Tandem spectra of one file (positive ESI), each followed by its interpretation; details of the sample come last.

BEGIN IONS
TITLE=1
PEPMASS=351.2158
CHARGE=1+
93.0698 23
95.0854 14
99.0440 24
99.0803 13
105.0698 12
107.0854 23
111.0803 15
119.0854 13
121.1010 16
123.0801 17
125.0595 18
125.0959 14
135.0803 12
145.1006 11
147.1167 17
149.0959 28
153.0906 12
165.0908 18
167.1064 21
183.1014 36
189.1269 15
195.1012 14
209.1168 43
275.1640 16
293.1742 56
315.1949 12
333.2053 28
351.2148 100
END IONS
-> Composition C20H31O5+; not identified further. Observed at 235 s.

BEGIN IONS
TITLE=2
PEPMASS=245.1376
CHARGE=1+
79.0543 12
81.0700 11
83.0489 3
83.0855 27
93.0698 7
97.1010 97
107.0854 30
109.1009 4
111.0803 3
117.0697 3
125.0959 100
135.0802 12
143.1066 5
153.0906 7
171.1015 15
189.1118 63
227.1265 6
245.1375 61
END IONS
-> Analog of Diethyl 2-methyl-3-oxosuccinate (CCOC(=O)C(=O)C(C)C(=O)OCC); mass difference +42.0470, +C3H6. So [M+H]+ of C12H20O5. The scaffold is a hypothesis. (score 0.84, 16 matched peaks). Observed at 235 s.

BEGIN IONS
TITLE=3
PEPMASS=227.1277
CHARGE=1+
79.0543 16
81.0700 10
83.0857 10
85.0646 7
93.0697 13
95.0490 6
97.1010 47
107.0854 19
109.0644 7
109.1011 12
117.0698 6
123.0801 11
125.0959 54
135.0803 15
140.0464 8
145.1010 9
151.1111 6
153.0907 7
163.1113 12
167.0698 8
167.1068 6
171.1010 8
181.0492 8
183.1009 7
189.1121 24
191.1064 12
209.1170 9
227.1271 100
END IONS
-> Assigned ions: 189.1121 C9H17O4+, 125.0959 C8H13O+, 107.0854 C8H11+, 97.1010 C7H13+. Composition C12H19O4+; not identified further. Observed at 232 s.

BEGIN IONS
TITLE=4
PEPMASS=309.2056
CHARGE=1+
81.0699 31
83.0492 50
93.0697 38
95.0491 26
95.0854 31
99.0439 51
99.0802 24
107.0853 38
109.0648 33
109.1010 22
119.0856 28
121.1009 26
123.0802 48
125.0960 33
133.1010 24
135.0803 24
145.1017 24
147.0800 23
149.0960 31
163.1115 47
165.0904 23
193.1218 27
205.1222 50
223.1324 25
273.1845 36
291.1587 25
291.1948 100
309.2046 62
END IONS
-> Fragment formulas: 291.1948 C18H27O3+, 99.0439 C5H7O2+, 83.0492 C5H7O+. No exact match. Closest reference: FA 18:3;O2 ([M+H-H2O]+ 293.2111), shifted by +15.9949 (+O). Ion formula C18H29O4+. The formula is firmer than the structure. Observed at 233 s.

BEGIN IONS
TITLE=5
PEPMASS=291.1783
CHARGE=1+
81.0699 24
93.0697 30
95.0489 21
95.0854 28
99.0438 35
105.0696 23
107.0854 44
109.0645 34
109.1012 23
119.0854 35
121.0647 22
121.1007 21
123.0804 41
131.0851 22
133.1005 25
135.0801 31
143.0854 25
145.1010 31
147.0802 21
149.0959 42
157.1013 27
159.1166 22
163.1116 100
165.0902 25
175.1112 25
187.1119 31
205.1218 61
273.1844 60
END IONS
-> Composition C14H27O6+; not identified further. This ion alone may not settle the call. Observed at 237 s.

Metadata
Source given for the study: Homo sapiens
MS platform: Q Exactive
Sample: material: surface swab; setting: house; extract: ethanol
Study: Homechem LCMS data
